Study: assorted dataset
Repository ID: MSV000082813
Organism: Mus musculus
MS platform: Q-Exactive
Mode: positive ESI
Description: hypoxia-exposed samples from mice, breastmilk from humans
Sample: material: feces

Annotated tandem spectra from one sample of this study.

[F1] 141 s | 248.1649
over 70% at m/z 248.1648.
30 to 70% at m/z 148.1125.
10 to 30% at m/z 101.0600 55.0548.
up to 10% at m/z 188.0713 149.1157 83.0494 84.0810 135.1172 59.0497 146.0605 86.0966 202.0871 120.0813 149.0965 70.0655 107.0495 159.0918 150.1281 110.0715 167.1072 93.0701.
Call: Ion formula C15H22NO2+; adduct and structure open. (p = 1.00).
Peak assignments: 55.0548: C4H7+; 59.0497: C3H7O+; 83.0494: C5H7O+; 84.0810: C5H10N+; 86.0966: C5H12N+; 101.0600: C5H9O2+; 120.0813: C8H10N+; 135.1172: C10H15+; 146.0605: C9H8NO+; 148.1125: C10H14N+; 248.1648: precursor

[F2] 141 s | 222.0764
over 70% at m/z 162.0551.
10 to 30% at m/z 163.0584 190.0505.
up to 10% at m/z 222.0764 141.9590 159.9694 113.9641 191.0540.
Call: C11H12NO4+; most likely C11H11NO4 as [M+H]+. No structure assigned. (p = 0.96).
Ranked candidates for C11H11NO4 [M+H]+: Methyl 5-hydroxyoxindole-3-acetate, COC(=O)CC1C(=O)Nc2ccc(O)cc21 12%; none of these 88%
Peak assignments: 162.0551: C9H8NO2+ (loss of C2H4O2); 190.0505: C10H8NO3+ (loss of CH4O); 222.0764: precursor

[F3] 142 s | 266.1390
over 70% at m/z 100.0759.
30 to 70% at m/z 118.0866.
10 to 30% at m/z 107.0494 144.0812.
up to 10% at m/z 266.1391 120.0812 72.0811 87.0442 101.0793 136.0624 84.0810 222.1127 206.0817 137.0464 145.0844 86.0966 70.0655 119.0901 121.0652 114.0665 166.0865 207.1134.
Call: Ion formula C14H20NO4+; adduct and structure open. (p = 1.00).
Peak assignments: 72.0811: C4H10N+; 84.0810: C5H10N+; 87.0442: C4H7O2+; 100.0759: C5H10NO+; 107.0494: C7H7O+; 118.0866: C5H12NO2+; 120.0812: C8H10N+; 144.0812: C10H10N+; 266.1391: precursor

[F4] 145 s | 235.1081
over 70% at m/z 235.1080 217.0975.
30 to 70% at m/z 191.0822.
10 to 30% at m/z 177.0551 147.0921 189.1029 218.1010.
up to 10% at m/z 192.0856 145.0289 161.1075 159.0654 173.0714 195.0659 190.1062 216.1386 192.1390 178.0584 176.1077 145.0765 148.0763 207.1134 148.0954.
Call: Ion formula C12H15N2O3+; adduct and structure open. (p = 1.00).
Peak assignments: 145.0289: C9H5O2+ (loss of C3H10N2O); 147.0921: C9H11N2+ (loss of C3H4O3); 161.1075: C10H13N2+ (loss of C2H2O3); 173.0714: C10H9N2O+ (loss of C2H6O2); 177.0551: C10H9O3+ (loss of C2H6N2); 189.1029: C11H13N2O+ (loss of CH2O2); 191.0822: C10H11N2O2+ (loss of C2H4O); 217.0975: C12H13N2O2+ (loss of H2O); 235.1080: precursor

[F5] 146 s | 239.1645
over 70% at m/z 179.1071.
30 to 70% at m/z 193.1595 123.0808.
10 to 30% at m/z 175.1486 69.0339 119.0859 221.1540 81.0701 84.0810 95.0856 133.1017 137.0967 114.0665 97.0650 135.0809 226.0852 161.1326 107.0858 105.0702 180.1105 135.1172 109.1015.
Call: Precursor ion composition C14H23O3+; no structure assigned.
Peak assignments: 69.0339: C4H5O+; 81.0701: C6H9+; 95.0856: C7H11+; 97.0650: C6H9O+; 105.0702: C8H9+; 107.0858: C8H11+; 109.1015: C8H13+; 119.0859: C9H11+; 123.0808: C8H11O+; 135.0809: C9H11O+; 135.1172: C10H15+; 137.0967: C9H13O+; 161.1326: C12H17+ (loss of C2H6O3); 175.1486: C13H19+ (loss of CH2O2 + H2O); 179.1071: C11H15O2+ (loss of C3H8O); 193.1595: C13H21O+ (loss of CH2O2); 221.1540: C14H21O2+ (loss of H2O)

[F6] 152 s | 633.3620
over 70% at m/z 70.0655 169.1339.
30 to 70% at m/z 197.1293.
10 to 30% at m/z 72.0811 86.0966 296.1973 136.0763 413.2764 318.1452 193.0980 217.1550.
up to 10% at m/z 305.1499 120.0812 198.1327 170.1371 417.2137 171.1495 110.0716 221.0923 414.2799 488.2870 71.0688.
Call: C31H49N6O8+; most likely C31H48N6O8 as [M+H]+. No structure assigned. (p = 0.94).
Ranked candidates for C31H48N6O8 [M+H]+: CC(C)C(NC(=O)C(NC(=O)C(NC(=O)C1CCCN1C(=O)C(Cc1ccc(O)cc1)NC(=O)CN)C(C)C)C(C)C)C(=O)O (in silico) 22%; none of these 78%
Peak assignments: 70.0655: C4H8N+; 72.0811: C4H10N+; 86.0966: C5H12N+; 110.0716: C5H8N3+; 120.0812: C8H10N+; 136.0763: C8H10NO+; 169.1339: C9H17N2O+; 171.1495: C9H19N2O+; 193.0980: C10H13N2O2+; 197.1293: C10H17N2O2+; 217.1550: C10H21N2O3+; 221.0923: C11H13N2O3+; 296.1973: C15H26N3O3+; 305.1499: C16H21N2O4+; 318.1452: C16H20N3O4+; 413.2764: C20H37N4O5+; 417.2137: C21H29N4O5+

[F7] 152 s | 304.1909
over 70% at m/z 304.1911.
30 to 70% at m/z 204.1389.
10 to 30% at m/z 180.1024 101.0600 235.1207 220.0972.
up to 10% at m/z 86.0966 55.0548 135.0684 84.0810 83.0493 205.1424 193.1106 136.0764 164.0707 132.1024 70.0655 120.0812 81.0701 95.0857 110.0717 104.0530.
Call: Ion formula C18H26NO3+; adduct and structure open. (p = 0.94).
Peak assignments: 55.0548: C4H7+; 70.0655: C4H8N+; 81.0701: C6H9+; 83.0493: C5H7O+; 84.0810: C5H10N+; 86.0966: C5H12N+; 95.0857: C7H11+; 101.0600: C5H9O2+; 120.0812: C8H10N+; 132.1024: C6H14NO2+; 135.0684: C8H9NO+•; 136.0764: C8H10NO+; 164.0707: C9H10NO2+; 180.1024: C10H14NO2+; 193.1106: C11H15NO2+•; 204.1389: C13H18NO+; 220.0972: C12H14NO3+ (loss of C6H12); 235.1207: C13H17NO3+•; 304.1911: precursor

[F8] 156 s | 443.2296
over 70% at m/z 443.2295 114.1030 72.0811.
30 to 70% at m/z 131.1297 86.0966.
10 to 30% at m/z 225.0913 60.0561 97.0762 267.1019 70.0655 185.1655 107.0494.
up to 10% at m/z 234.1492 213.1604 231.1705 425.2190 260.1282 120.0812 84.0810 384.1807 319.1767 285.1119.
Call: C23H31N4O5+; most likely C23H30N4O5 as [M+H]+. No structure assigned. (p = 0.98).
Peak assignments: 70.0655: C4H8N+; 72.0811: C4H10N+; 84.0810: C5H10N+; 86.0966: C5H12N+; 97.0762: C5H9N2+; 107.0494: C7H7O+; 114.1030: C5H12N3+; 120.0812: C8H10N+; 131.1297: C5H15N4+; 185.1655: C10H21N2O+; 213.1604: C11H21N2O2+; 225.0913: C15H13O2+; 231.1705: C11H23N2O3+; 234.1492: C14H20NO2+; 260.1282: C15H18NO3+; 267.1019: C17H15O3+; 285.1119: C17H17O4+; 319.1767: C16H23N4O3+; 384.1807: C22H26NO5+ (loss of CH5N3); 425.2190: C23H29N4O4+ (loss of H2O); 443.2295: precursor

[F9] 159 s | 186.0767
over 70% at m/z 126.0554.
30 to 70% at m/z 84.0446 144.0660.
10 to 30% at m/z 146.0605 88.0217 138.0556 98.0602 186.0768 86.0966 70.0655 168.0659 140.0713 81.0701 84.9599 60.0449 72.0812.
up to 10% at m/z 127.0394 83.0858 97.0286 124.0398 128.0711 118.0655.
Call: Ion formula C8H12NO4+; adduct and structure open. (p = 1.00).
Ranked candidates: N-acetylglucosamine, CC(=O)NC1C(O)OC(CO)C(O)C1O as [M+H-2H2O]+ 8%; CC(=O)NC1C2OCC(O2)C(O)C1O as [M+H-H2O]+ 4%; N-Acetyl-D-Mannosamine, CC(=O)NC(C=O)C(O)C(O)C(O)CO as [M+H-2H2O]+ 3%; none of these 85%
Peak assignments: 60.0449: C2H6NO+; 70.0655: C4H8N+; 72.0812: C4H10N+; 81.0701: C6H9+; 83.0858: C6H11+; 84.0446: C4H6NO+; 86.0966: C5H12N+ (loss of C3O4); 97.0286: C5H5O2+ (loss of C3H7NO2); 98.0602: C5H8NO+ (loss of C3H4O3); 124.0398: C6H6NO2+ (loss of C2H6O2); 126.0554: C6H8NO2+ (loss of C2H4O2); 127.0394: C6H7O3+ (loss of C2H5NO); 128.0711: C6H10NO2+ (loss of C2H2O2); 138.0556: C7H8NO2+ (loss of CH4O2); 140.0713: C7H10NO2+ (loss of CH2O2); 144.0660: C6H10NO3+ (loss of C2H2O); 168.0659: C8H10NO3+ (loss of H2O); 186.0768: precursor

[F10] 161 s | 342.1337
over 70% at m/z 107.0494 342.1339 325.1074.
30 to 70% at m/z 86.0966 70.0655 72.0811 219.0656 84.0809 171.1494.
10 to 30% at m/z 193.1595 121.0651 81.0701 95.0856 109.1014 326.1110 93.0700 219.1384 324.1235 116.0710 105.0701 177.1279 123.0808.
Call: Tentative composition C19H20NO5+. (p = 0.84).
Peak assignments: 70.0655: C4H8N+; 72.0811: C4H10N+; 81.0701: C6H9+; 84.0809: C5H10N+; 86.0966: C5H12N+; 93.0700: C7H9+; 95.0856: C7H11+; 105.0701: C8H9+; 107.0494: C7H7O+; 109.1014: C8H13+; 116.0710: C5H10NO2+; 121.0651: C8H9O+; 123.0808: C8H11O+; 219.0656: C12H11O4+; 324.1235: C19H18NO4+ (loss of H2O); 325.1074: C19H17O5+ (loss of NH3); 342.1339: precursor

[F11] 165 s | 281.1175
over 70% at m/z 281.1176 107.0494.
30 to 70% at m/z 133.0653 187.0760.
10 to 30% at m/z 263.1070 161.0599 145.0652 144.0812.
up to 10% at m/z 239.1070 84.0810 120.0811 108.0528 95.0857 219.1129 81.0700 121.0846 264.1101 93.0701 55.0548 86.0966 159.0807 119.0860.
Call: The ion is best explained as C18H17O3+.
Peak assignments: 55.0548: C4H7+; 81.0700: C6H9+; 93.0701: C7H9+; 95.0857: C7H11+; 107.0494: C7H7O+; 119.0860: C9H11+; 133.0653: C9H9O+; 145.0652: C10H9O+; 159.0807: C11H11O+; 161.0599: C10H9O2+; 187.0760: C12H11O2+ (loss of C6H6O); 239.1070: C16H15O2+ (loss of C2H2O); 263.1070: C18H15O2+ (loss of H2O); 281.1176: precursor

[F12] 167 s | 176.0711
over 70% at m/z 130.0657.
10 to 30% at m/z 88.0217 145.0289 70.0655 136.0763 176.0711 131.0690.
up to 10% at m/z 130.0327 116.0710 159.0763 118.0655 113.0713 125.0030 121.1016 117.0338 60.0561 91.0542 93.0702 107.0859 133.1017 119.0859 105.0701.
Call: C10H10NO2+; most likely C10H9NO2 as [M+H]+. No structure assigned. (p = 0.92).
Peak assignments: 91.0542: C7H7+ (loss of C3H3NO2); 117.0338: C8H5O+ (loss of C2H5NO); 118.0655: C8H8N+ (loss of C2H2O2); 130.0657: C9H8N+ (loss of CH2O2); 145.0289: C9H5O2+ (loss of CH5N); 176.0711: precursor

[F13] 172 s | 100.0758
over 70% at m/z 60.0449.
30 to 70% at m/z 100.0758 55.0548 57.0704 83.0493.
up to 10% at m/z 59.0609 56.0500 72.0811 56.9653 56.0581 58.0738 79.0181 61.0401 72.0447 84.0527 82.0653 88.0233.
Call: Ion formula C5H10NO+; adduct and structure open. (p = 1.00).
Peak assignments: 55.0548: C4H7+ (loss of CH3NO); 57.0704: C4H9+ (loss of HNCO); 60.0449: C2H6NO+ (loss of C3H4); 83.0493: C5H7O+ (loss of NH3); 100.0758: precursor

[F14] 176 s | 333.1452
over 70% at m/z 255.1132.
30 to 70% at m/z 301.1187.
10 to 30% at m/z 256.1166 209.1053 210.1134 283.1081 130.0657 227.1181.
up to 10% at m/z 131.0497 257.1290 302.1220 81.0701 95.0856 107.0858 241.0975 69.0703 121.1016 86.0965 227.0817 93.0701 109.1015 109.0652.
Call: C17H21N2O5+; most likely C17H20N2O5 as [M+H]+. No structure assigned. (p = 0.93).
Peak assignments: 69.0703: C5H9+; 81.0701: C6H9+; 86.0965: C5H12N+; 93.0701: C7H9+; 95.0856: C7H11+; 107.0858: C8H11+; 109.0652: C7H9O+; 109.1015: C8H13+; 130.0657: C9H8N+; 131.0497: C9H7O+; 209.1053: C11H15NO3+•; 210.1134: C11H16NO3+; 227.0817: C13H11N2O2+; 227.1181: C14H15N2O+; 241.0975: C14H13N2O2+ (loss of C3H8O3); 255.1132: C15H15N2O2+ (loss of C2H6O3); 257.1290: C15H17N2O2+ (loss of C2H4O3); 283.1081: C16H15N2O3+ (loss of CH6O2); 301.1187: C16H17N2O4+ (loss of CH4O)

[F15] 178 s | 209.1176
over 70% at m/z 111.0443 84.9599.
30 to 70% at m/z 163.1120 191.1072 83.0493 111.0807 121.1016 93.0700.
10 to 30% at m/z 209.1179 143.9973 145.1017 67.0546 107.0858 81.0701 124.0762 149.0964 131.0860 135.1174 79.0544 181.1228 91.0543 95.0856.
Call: Ion formula C12H17O3+; adduct and structure open. May be an in-source fragment. (p = 1.00).
Peak assignments: 67.0546: C5H7+; 79.0544: C6H7+; 81.0701: C6H9+; 83.0493: C5H7O+; 91.0543: C7H7+; 93.0700: C7H9+; 95.0856: C7H11+; 107.0858: C8H11+; 111.0443: C6H7O2+ (loss of C6H10O); 111.0807: C7H11O+ (loss of C5H6O2); 131.0860: C10H11+ (loss of C2H6O3); 135.1174: C10H15+ (loss of C2H2O3); 145.1017: C11H13+ (loss of CH2O2 + H2O); 149.0964: C10H13O+ (loss of C2H4O2); 163.1120: C11H15O+ (loss of CH2O2); 181.1228: C11H17O2+ (loss of CO); 191.1072: C12H15O2+ (loss of H2O); 209.1179: precursor

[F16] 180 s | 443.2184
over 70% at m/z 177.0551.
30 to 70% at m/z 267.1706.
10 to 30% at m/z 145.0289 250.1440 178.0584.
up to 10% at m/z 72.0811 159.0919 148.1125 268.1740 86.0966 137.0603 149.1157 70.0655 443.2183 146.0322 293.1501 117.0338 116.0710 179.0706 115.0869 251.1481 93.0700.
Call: Level 3: related to the [M+H]+ ion of Diferuloyl putrescine, COc1cc(C=CC(=O)NCCCCNC(=O)C=Cc2ccc(O)c(OC)c2)ccc1O, with +H2 (+2.0157 Da). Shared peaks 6, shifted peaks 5. That gives C24H30N2O6 ([M+H]+). Reads as two more hydrogens (a reduced form). The scaffold is a hypothesis.
Peak assignments: 115.0869: C5H11N2O+; 117.0338: C8H5O+; 145.0289: C9H5O2+; 177.0551: C10H9O3+; 179.0706: C10H11O3+; 250.1440: C14H20NO3+; 267.1706: C14H23N2O3+; 293.1501: C15H21N2O4+; 443.2183: precursor

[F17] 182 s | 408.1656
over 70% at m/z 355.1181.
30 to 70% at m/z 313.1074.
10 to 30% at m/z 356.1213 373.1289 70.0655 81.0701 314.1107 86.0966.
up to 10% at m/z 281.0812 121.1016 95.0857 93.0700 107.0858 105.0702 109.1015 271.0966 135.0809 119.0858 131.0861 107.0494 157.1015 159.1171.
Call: Ion formula C20H26NO8+; adduct and structure open. (p = 0.92).
Ranked candidates for C20H22O8 [M+NH4]+: COc1cc(CCC(=O)O)cc(-c2cc(CCC(=O)O)cc(OC)c2O)c1O 43%; COc1ccc(-c2c(C(=O)O)cc(OC)c(OC)c2OC)c(CCC(=O)O)c1 5%; none of these 52%
Peak assignments: 81.0701: C6H9+; 93.0700: C7H9+; 95.0857: C7H11+; 105.0702: C8H9+; 107.0494: C7H7O+; 107.0858: C8H11+; 109.1015: C8H13+; 119.0858: C9H11+; 131.0861: C10H11+; 135.0809: C9H11O+; 157.1015: C12H13+; 159.1171: C12H15+; 271.0966: C16H15O4+; 281.0812: C17H13O4+; 313.1074: C18H17O5+ (loss of C2H9NO3); 355.1181: C20H19O6+ (loss of 2 H2O + NH3); 373.1289: C20H21O7+ (loss of H2O + NH3)

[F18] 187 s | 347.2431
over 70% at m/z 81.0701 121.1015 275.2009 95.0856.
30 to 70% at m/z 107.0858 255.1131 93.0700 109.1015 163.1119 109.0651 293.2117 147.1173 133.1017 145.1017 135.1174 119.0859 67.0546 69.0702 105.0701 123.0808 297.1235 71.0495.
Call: C18H35O6+; most likely C18H34O6 as [M+H]+. No structure assigned. (p = 0.94).
Peak assignments: 67.0546: C5H7+; 69.0702: C5H9+; 71.0495: C4H7O+; 81.0701: C6H9+; 93.0700: C7H9+; 95.0856: C7H11+; 105.0701: C8H9+; 107.0858: C8H11+; 109.0651: C7H9O+; 109.1015: C8H13+; 119.0859: C9H11+; 123.0808: C8H11O+; 135.1174: C10H15+; 145.1017: C11H13+; 147.1173: C11H15+; 163.1119: C11H15O+; 275.2009: C18H27O2+ (loss of H8O4); 293.2117: C18H29O3+ (loss of 3 H2O)

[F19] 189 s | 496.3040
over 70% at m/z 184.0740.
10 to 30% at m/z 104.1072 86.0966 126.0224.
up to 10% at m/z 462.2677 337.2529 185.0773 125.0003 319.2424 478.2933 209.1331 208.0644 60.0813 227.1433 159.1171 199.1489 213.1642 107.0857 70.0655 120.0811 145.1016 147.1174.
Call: C23H47NO8P+; most likely C23H46NO8P as [M+H]+. No structure assigned. Class: Glycerophospholipids. (p = 0.96).
Peak assignments: 86.0966: C5H12N+; 104.1072: C5H14NO+; 125.0003: C2H6O4P+; 184.0740: C5H15NO4P+

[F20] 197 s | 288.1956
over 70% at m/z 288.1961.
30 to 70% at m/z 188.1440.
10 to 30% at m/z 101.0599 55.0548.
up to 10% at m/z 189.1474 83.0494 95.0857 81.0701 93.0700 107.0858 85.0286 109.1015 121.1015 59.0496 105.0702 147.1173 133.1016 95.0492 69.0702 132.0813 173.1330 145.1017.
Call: Tentative composition C18H26NO2+. (p = 0.78).
Peak assignments: 55.0548: C4H7+; 59.0496: C3H7O+; 81.0701: C6H9+; 83.0494: C5H7O+; 85.0286: C4H5O2+; 93.0700: C7H9+; 95.0492: C6H7O+; 95.0857: C7H11+; 101.0599: C5H9O2+; 105.0702: C8H9+; 107.0858: C8H11+; 109.1015: C8H13+; 147.1173: C11H15+; 188.1440: C13H18N+; 288.1961: precursor

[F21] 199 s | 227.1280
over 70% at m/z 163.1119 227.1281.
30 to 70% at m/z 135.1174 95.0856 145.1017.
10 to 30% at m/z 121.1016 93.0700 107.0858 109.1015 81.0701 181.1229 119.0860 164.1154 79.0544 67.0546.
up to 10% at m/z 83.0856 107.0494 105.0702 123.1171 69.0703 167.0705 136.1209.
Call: Level 3: related to the [M+H]+ ion of Dodecanedioic acid, O=C(O)CCCCCCCCCCC(=O)O, with -H4 (-4.0313 Da). 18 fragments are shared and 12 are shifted. Ion C12H19O4+, neutral C12H18O4. The formula is firmer than the structure.
Peak assignments: 67.0546: C5H7+; 69.0703: C5H9+; 79.0544: C6H7+; 81.0701: C6H9+; 83.0856: C6H11+; 93.0700: C7H9+; 95.0856: C7H11+; 105.0702: C8H9+; 107.0494: C7H7O+; 107.0858: C8H11+; 109.1015: C8H13+; 119.0860: C9H11+; 123.1171: C9H15+; 135.1174: C10H15+ (loss of C2H4O4); 145.1017: C11H13+ (loss of CH6O4); 163.1119: C11H15O+ (loss of CH2O2 + H2O); 181.1229: C11H17O2+ (loss of CH2O2); 227.1281: precursor

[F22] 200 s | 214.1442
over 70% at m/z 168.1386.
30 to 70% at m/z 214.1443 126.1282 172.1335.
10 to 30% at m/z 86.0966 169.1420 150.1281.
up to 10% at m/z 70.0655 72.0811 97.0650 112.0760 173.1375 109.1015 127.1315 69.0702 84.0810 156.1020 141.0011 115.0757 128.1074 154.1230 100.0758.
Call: C11H20NO3+; most likely C11H19NO3 as [M+H]+. No structure assigned. (p = 0.97).
Ranked candidates for C11H19NO3 [M+H]+: 4-methyl-2-[[(Z)-4-oxopent-2-en-2-yl]amino]pentanoic acid, CC(=O)C=C(C)NC(CC(C)C)C(=O)O 30%; CCC(C)C(NC(C)=CC(C)=O)C(=O)O (in silico) 3%; none of these 67%
Peak assignments: 70.0655: C4H8N+; 72.0811: C4H10N+; 86.0966: C5H12N+; 97.0650: C6H9O+; 112.0760: C6H10NO+; 126.1282: C8H16N+ (loss of C3H4O3); 150.1281: C10H16N+ (loss of CH2O2 + H2O); 168.1386: C10H18NO+ (loss of CH2O2); 172.1335: C9H18NO2+ (loss of C2H2O); 214.1443: precursor

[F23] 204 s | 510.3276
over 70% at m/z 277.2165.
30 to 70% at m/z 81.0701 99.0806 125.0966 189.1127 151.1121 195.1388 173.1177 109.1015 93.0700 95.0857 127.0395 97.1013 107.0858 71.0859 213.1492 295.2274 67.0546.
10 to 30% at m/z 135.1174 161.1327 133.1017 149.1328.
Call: Ion formula C24H48NO10+; adduct and structure open. (p = 0.90).
Peak assignments: 67.0546: C5H7+; 71.0859: C5H11+; 81.0701: C6H9+; 93.0700: C7H9+; 95.0857: C7H11+; 97.1013: C7H13+; 99.0806: C6H11O+; 107.0858: C8H11+; 109.1015: C8H13+; 125.0966: C8H13O+; 127.0395: C6H7O3+; 135.1174: C10H15+; 149.1328: C11H17+; 151.1121: C10H15O+; 161.1327: C12H17+; 173.1177: C9H17O3+; 189.1127: C9H17O4+; 195.1388: C12H19O2+; 213.1492: C12H21O3+; 277.2165: C18H29O2+

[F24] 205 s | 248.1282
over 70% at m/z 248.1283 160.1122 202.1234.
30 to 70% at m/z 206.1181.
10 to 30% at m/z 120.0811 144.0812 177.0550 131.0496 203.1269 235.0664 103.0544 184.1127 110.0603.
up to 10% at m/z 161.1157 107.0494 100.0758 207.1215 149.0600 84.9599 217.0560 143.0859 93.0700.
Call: C14H18NO3+; most likely C14H17NO3 as [M+H]+. No structure assigned. (p = 0.95).
Ranked candidates for C14H17NO3 [M+H]+: 2-(4-oxopent-2-en-2-ylamino)-3-phenylpropanoic acid, CC(=O)C=C(C)NC(Cc1ccccc1)C(=O)O 44%; none of these 56%
Peak assignments: 93.0700: C7H9+; 100.0758: C5H10NO+; 103.0544: C8H7+; 107.0494: C7H7O+; 110.0603: C6H8NO+; 120.0811: C8H10N+; 131.0496: C9H7O+; 143.0859: C11H11+; 144.0812: C10H10N+; 149.0600: C9H9O2+ (loss of C5H9NO); 160.1122: C11H14N+ (loss of C3H4O3); 177.0550: C10H9O3+ (loss of C4H9N); 184.1127: C13H14N+ (loss of CH2O2 + H2O); 202.1234: C13H16NO+ (loss of CH2O2); 206.1181: C12H16NO2+ (loss of C2H2O); 248.1283: precursor

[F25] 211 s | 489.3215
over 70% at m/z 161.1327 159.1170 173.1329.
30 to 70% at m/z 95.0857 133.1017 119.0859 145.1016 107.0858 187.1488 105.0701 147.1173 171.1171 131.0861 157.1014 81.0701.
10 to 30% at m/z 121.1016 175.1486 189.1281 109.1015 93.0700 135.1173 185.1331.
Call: Precursor ion composition C29H45O6+; no structure assigned.
Peak assignments: 81.0701: C6H9+; 93.0700: C7H9+; 95.0857: C7H11+; 105.0701: C8H9+; 107.0858: C8H11+; 109.1015: C8H13+; 119.0859: C9H11+; 131.0861: C10H11+; 135.1173: C10H15+; 145.1016: C11H13+; 147.1173: C11H15+; 157.1014: C12H13+; 159.1170: C12H15+; 161.1327: C12H17+; 171.1171: C13H15+; 173.1329: C13H17+; 175.1486: C13H19+; 185.1331: C14H17+; 187.1488: C14H19+; 189.1281: C13H17O+
